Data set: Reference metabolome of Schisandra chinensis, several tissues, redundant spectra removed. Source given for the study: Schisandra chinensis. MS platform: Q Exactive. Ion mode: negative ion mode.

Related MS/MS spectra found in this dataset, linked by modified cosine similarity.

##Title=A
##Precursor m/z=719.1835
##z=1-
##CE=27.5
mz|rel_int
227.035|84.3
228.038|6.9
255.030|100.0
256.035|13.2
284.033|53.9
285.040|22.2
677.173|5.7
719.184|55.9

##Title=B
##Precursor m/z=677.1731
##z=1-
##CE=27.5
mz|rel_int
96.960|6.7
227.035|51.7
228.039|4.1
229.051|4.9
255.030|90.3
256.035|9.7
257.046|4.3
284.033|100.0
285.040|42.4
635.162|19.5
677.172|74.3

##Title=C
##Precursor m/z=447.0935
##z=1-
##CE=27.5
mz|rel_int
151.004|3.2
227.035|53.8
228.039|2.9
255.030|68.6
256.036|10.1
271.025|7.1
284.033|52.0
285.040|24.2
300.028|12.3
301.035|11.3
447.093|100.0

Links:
A vs C: delta m/z 272.090, +C12H16O7
A vs B: delta m/z 42.010, +C2H2O

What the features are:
C: [M-H]- of Kaempferol-3-O-glucoside (C21H20O11); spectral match. O=c1c(OC2OC(CO)C(O)C(O)C2O)c(-c2ccc(O)cc2)oc2cc(O)cc(O)c12 A positional isomer or stereoisomer could give the same spectrum.
A: Likely formula C33H36O18 ([M-H]-, ion C33H35O18-). Confidence 0.90.
B: Likely formula C31H34O17 ([M-H]-, ion C31H33O17-).
